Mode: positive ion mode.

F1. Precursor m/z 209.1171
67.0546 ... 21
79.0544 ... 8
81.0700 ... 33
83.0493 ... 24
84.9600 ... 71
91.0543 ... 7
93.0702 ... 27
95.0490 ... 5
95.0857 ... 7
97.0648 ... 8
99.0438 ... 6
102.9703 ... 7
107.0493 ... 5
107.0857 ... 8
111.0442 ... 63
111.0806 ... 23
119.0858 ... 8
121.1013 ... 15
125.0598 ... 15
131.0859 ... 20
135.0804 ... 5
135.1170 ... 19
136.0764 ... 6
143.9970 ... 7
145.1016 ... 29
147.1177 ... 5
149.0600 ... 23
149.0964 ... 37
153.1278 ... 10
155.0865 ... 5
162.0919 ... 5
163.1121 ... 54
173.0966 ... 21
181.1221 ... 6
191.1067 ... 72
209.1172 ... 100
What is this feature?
Composition C12H17O3+; not identified further. (p = 1.00). tR 3.5 min.
Peak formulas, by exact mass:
209.1172: precursor
191.1067: C12H15O2+ (loss of H2O)
181.1221: C11H17O2+ (loss of CO)
173.0966: C12H13O+ (loss of 2 H2O)
163.1121: C11H15O+ (loss of CH2O2)
155.0865: C12H11+ (loss of 3 H2O)
153.1278: C10H17O+ (loss of C2O2)
149.0964: C10H13O+ (loss of C2H4O2)
149.0600: C9H9O2+ (loss of C3H8O)
147.1177: C11H15+ (loss of CH2O3)
145.1016: C11H13+ (loss of CH2O2 + H2O)
135.1170: C10H15+ (loss of C2H2O3)
135.0804: C9H11O+ (loss of C3H6O2)
131.0859: C10H11+ (loss of C2H6O3)
125.0598: C7H9O2+ (loss of C5H8O)
121.1013: C9H13+ (loss of C3H4O3)
119.0858: C9H11+ (loss of C3H6O3)
111.0806: C7H11O+ (loss of C5H6O2)
111.0442: C6H7O2+ (loss of C6H10O)
107.0857: C8H11+
107.0493: C7H7O+
99.0438: C5H7O2+
97.0648: C6H9O+
95.0857: C7H11+
95.0490: C6H7O+
93.0702: C7H9+
91.0543: C7H7+
83.0493: C5H7O+
81.0700: C6H9+
79.0544: C6H7+
67.0546: C5H7+

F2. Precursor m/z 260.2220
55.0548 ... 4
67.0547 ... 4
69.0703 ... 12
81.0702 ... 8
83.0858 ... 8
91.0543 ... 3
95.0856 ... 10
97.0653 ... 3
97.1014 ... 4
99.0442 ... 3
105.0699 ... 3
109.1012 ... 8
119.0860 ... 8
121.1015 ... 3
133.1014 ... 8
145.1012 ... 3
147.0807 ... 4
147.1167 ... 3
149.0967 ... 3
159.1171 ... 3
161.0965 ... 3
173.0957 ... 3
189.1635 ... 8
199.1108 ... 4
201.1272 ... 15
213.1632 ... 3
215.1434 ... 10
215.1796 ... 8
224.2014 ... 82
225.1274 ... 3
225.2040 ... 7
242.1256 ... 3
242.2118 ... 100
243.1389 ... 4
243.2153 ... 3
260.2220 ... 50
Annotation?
Likely formula C14H29NO3 ([M+H]+, ion C14H30NO3+). (p = 0.97). tR 3.5 min.
Peak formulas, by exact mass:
260.2220: precursor
242.2118: C14H28NO2+ (loss of H2O)
224.2014: C14H26NO+ (loss of 2 H2O)
189.1635: C14H21+ (loss of H9NO3)
133.1014: C10H13+
119.0860: C9H11+
109.1012: C8H13+
97.1014: C7H13+
95.0856: C7H11+
83.0858: C6H11+
81.0702: C6H9+
69.0703: C5H9+

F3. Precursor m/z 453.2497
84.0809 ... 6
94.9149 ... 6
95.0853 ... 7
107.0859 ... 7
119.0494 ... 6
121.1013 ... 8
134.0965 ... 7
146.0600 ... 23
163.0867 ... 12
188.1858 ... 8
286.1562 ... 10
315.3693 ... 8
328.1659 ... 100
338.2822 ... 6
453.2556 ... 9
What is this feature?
Composition C25H33N4O4+; not identified further. (p = 0.96). tR 3.6 min.
Peak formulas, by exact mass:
453.2556: precursor
328.1659: C18H22N3O3+
286.1562: C16H20N3O2+
163.0867: C9H11N2O+
146.0600: C9H8NO+
134.0965: C9H12N+
121.1013: C9H13+
119.0494: C8H7O+
107.0859: C8H11+
95.0853: C7H11+
84.0809: C5H10N+

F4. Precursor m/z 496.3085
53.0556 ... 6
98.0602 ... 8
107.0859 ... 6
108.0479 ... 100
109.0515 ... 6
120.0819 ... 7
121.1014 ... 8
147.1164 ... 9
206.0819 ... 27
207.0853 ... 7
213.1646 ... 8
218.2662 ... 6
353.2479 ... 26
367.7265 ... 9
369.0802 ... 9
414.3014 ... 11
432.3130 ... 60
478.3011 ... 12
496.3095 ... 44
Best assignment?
Likely formula C27H45NO5S ([M+H]+, ion C27H46NO5S+). (p = 0.96). tR 3.6 min.
Ranked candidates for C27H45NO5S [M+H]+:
CC(CCC(=O)NCCS(C)=O)C1CCC2C3C(O)CC4CC(O)CCC4(C)C3CC(=O)C12C (in silico) 18%
other 82%
Peak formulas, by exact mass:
496.3095: precursor
478.3011: C27H44NO4S+ (loss of H2O)
414.3014: C26H40NO3+ (loss of CH6O2S)
353.2479: C24H33O2+
213.1646: C16H21+
206.0819: C11H12NO3+
147.1164: C11H15+
121.1014: C9H13+
120.0819: C8H10N+
108.0479: C3H10NOS+
107.0859: C8H11+
98.0602: C5H8NO+

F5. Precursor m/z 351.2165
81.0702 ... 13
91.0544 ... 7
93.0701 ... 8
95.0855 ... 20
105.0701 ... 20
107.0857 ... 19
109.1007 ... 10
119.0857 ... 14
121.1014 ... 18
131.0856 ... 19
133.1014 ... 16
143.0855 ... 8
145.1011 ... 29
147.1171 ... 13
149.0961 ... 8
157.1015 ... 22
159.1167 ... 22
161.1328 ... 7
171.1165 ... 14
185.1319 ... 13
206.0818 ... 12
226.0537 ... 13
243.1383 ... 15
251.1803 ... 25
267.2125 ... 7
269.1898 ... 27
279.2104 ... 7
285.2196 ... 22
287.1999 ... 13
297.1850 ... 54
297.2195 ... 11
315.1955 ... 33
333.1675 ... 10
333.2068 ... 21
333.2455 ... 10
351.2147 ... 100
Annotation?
No annotation. tR 3.7 min.

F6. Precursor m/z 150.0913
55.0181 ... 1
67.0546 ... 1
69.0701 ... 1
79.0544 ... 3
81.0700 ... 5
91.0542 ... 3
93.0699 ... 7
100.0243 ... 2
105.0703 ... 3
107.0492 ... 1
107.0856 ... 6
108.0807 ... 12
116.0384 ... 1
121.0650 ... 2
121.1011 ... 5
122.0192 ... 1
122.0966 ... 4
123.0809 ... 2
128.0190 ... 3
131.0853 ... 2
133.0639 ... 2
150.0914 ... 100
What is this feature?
Composition C9H12NO+; not identified further. (p = 1.00). tR 3.7 min.
Peak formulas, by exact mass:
150.0914: precursor
123.0809: C8H11O+ (loss of HCN)
122.0966: C8H12N+ (loss of CO)
121.0650: C8H9O+ (loss of CH3N)
108.0807: C7H10N+ (loss of C2H2O)
107.0856: C8H11+ (loss of HNCO)
107.0492: C7H7O+ (loss of C2H5N)
105.0703: C8H9+ (loss of CH3NO)
93.0699: C7H9+ (loss of C2H3NO)
91.0542: C7H7+ (loss of C2H5NO)
81.0700: C6H9+ (loss of C3H3NO)
79.0544: C6H7+ (loss of C3H5NO)
69.0701: C5H9+ (loss of C4H3NO)
67.0546: C5H7+ (loss of C4H5NO)
55.0181: C3H3O+ (loss of C6H9N)

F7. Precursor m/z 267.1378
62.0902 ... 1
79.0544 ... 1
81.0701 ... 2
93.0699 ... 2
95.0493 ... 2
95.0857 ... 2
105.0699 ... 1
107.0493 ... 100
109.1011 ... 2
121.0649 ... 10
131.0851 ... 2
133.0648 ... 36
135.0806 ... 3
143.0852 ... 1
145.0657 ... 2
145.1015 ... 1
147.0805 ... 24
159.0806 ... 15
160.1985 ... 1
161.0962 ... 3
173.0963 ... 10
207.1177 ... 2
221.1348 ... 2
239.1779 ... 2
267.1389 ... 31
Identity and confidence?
Composition C18H19O2+; not identified further. (p = 1.00). tR 3.7 min.
Peak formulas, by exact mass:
267.1389: precursor
173.0963: C12H13O+ (loss of C6H6O)
159.0806: C11H11O+
147.0805: C10H11O+
133.0648: C9H9O+
121.0649: C8H9O+
107.0493: C7H7O+

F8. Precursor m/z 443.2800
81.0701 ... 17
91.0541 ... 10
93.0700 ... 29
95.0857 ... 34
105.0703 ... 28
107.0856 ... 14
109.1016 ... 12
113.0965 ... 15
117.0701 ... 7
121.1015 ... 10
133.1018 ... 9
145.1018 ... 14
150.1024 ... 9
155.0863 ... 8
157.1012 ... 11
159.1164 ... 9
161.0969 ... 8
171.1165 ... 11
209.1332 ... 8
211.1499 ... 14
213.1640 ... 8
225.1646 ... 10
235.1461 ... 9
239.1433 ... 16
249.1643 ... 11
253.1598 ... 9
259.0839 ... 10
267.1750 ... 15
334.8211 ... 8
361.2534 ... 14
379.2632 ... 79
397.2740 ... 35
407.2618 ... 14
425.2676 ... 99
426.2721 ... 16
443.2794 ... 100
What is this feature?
Composition C27H39O5+; not identified further. (p = 1.00). tR 3.7 min.
Peak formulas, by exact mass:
443.2794: precursor
425.2676: C27H37O4+ (loss of H2O)
397.2740: C26H37O3+ (loss of CH2O2)
379.2632: C26H35O2+ (loss of CH2O2 + H2O)
361.2534: C26H33O+ (loss of CH6O4)
267.1750: C19H23O+
253.1598: C18H21O+
249.1643: C19H21+
239.1433: C17H19O+
225.1646: C17H21+
213.1640: C16H21+
209.1332: C16H17+
171.1165: C13H15+
161.0969: C11H13O+
159.1164: C12H15+
157.1012: C12H13+
155.0863: C12H11+
145.1018: C11H13+
133.1018: C10H13+
121.1015: C9H13+
117.0701: C9H9+
113.0965: C7H13O+
109.1016: C8H13+
107.0856: C8H11+
105.0703: C8H9+
95.0857: C7H11+
93.0700: C7H9+
91.0541: C7H7+
81.0701: C6H9+

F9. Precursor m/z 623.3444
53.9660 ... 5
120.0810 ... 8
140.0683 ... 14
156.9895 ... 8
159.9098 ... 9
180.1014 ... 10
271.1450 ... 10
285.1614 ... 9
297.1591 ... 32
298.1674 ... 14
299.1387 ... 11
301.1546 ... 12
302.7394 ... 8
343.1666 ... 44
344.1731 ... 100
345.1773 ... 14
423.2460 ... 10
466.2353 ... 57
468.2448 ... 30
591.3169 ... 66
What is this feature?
Unknown. tR 3.8 min.

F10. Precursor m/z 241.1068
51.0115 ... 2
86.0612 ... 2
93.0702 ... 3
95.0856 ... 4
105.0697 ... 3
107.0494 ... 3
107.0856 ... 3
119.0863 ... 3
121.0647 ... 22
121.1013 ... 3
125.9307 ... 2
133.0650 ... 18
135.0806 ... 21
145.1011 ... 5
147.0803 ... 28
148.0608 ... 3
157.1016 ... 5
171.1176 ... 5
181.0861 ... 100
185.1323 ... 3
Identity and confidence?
Likely formula C12H16O5 ([M+H]+, ion C12H17O5+). (p = 0.91). tR 3.8 min.
Peak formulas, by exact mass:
181.0861: C10H13O3+ (loss of C2H4O2)
147.0803: C10H11O+ (loss of C2H6O4)
145.1011: C11H13+ (loss of CH4O5)
135.0806: C9H11O+
133.0650: C9H9O+
121.0647: C8H9O+
95.0856: C7H11+

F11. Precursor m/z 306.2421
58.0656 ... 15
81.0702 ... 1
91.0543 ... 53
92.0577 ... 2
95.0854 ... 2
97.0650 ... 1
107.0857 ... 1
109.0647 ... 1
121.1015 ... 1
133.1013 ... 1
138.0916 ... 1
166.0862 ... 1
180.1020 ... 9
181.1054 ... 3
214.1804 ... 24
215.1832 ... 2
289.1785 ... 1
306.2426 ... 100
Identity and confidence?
Composition C19H32NO2+; not identified further. Class: Benzene and substituted derivatives. (p = 1.00). tR 3.8 min.
Peak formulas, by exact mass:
306.2426: precursor
214.1804: C12H24NO2+ (loss of C7H8)
180.1020: C10H14NO2+
91.0543: C7H7+
58.0656: C3H8N+

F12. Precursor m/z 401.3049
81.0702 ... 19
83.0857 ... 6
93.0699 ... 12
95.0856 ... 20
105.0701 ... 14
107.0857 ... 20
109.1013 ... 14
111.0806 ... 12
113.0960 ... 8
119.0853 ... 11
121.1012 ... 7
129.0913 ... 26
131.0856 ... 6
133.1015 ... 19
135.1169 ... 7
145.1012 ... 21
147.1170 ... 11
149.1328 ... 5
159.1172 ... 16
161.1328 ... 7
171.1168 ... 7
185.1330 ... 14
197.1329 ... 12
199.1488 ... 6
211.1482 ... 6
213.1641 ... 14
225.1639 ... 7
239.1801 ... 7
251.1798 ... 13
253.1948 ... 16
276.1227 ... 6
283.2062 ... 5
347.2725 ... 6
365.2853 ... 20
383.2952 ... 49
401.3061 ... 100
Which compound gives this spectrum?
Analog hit: Alfaxalone | CC(=O)C1CCC2C3CCC4CC(O)CCC4(C)C3C(=O)CC12C | [M+H]+ | delta +68.0626 | +C5H8. Formula C26H40O3, [M+H]+. Treat the relationship as a lead only. tR 3.8 min.
Peak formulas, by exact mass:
401.3061: precursor
383.2952: C26H39O2+ (loss of H2O)
365.2853: C26H37O+ (loss of 2 H2O)
347.2725: C26H35+ (loss of 3 H2O)
283.2062: C20H27O+
253.1948: C19H25+
239.1801: C18H23+
225.1639: C17H21+
213.1641: C16H21+
211.1482: C16H19+
199.1488: C15H19+
197.1329: C15H17+
185.1330: C14H17+
171.1168: C13H15+
161.1328: C12H17+
159.1172: C12H15+
149.1328: C11H17+
147.1170: C11H15+
145.1012: C11H13+
135.1169: C10H15+
133.1015: C10H13+
131.0856: C10H11+
121.1012: C9H13+
119.0853: C9H11+
109.1013: C8H13+
107.0857: C8H11+
105.0701: C8H9+
95.0856: C7H11+
93.0699: C7H9+
83.0857: C6H11+
81.0702: C6H9+

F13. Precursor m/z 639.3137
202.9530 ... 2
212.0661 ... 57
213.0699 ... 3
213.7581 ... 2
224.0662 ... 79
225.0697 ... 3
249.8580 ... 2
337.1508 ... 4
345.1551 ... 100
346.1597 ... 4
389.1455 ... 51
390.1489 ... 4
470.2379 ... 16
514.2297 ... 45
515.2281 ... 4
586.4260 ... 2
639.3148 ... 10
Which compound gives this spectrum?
Unassigned. tR 3.9 min.

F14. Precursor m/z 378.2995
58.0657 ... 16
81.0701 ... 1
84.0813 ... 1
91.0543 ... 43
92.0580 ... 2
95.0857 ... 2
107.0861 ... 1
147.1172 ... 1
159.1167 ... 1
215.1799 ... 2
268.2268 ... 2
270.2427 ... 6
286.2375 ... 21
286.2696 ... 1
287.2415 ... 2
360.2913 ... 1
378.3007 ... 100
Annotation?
Composition C23H40NO3+; not identified further. (p = 1.00). tR 3.9 min.
Peak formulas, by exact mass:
378.3007: precursor
286.2375: C16H32NO3+ (loss of C7H8)
270.2427: C16H32NO2+
268.2268: C16H30NO2+
215.1799: C16H23+
91.0543: C7H7+
58.0657: C3H8N+

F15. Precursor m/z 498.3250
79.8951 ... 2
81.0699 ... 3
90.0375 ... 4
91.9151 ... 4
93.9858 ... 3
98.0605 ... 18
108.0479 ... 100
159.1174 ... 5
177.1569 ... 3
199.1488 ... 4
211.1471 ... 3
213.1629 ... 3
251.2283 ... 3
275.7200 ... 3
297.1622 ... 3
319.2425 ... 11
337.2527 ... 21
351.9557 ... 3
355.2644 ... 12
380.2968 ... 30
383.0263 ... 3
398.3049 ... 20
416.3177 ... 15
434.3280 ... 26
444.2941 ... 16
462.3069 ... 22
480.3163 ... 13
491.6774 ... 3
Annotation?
Likely formula C27H47NO5S ([M+H]+, ion C27H48NO5S+). (p = 0.94). tR 3.9 min.
Ranked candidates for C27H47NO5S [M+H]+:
CC(CCC(=O)NCCS(C)=O)C1CCC2C3C(O)CC4CC(O)CCC4(C)C3CC(O)C12C 19%
CC(CCC(=O)NCCS(C)=O)C1CCC2C3C(O)C(O)C4CC(O)CCC4(C)C3CCC12C (in silico) 11%
other 70%
Peak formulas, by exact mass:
480.3163: C27H46NO4S+ (loss of H2O)
444.2941: C27H42NO2S+ (loss of 3 H2O)
434.3280: C26H44NO4+ (loss of CH4OS)
416.3177: C26H42NO3+ (loss of CH6O2S)
398.3049: C26H40NO2+
380.2968: C26H38NO+
355.2644: C24H35O2+
337.2527: C24H33O+
319.2425: C24H31+
159.1174: C12H15+
108.0479: C3H10NOS+
98.0605: C5H8NO+
90.0375: C3H8NS+

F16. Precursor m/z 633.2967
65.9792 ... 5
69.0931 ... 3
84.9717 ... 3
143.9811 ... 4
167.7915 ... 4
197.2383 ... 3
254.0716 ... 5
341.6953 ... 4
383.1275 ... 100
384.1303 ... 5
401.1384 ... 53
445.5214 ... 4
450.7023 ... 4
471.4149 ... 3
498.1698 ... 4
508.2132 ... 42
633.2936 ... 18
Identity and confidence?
Not annotated. tR 3.9 min.

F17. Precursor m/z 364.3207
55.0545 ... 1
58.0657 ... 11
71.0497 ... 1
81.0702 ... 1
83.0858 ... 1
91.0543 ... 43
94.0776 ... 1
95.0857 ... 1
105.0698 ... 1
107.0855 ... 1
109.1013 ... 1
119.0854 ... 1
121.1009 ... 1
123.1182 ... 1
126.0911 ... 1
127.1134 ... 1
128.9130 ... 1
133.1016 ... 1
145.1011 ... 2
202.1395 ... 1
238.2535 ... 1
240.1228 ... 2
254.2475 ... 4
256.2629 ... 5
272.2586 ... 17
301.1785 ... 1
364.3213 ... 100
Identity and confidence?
Composition C23H42NO2+; not identified further. Class: Benzene and substituted derivatives. (p = 1.00). tR 3.9 min.
Peak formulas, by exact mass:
364.3213: precursor
272.2586: C16H34NO2+ (loss of C7H8)
256.2629: C16H34NO+
254.2475: C16H32NO+
145.1011: C11H13+
91.0543: C7H7+
58.0657: C3H8N+

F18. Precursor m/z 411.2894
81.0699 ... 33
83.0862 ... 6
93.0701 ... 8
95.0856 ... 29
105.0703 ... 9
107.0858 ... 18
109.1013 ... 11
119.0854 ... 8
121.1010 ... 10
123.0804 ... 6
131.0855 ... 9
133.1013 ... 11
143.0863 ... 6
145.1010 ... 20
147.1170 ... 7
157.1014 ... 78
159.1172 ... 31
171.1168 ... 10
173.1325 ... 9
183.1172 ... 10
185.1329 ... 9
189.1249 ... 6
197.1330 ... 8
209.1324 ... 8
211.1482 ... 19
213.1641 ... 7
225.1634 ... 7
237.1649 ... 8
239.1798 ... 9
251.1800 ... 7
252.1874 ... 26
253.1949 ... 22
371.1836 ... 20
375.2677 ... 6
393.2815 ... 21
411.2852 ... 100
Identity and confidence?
Unassigned. tR 3.9 min.

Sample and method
Source: Rattus norvegicus
Acquired on: Q Exactive
Preparation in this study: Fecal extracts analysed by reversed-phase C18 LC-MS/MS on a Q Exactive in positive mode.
Material: feces
Treatment: prebiotic diet
Setting: chronic disruption of rhythms
Study: ONR Primary - Rat - fecal
Tags: ONR, Stool, metabolomics, sleep, GNPS
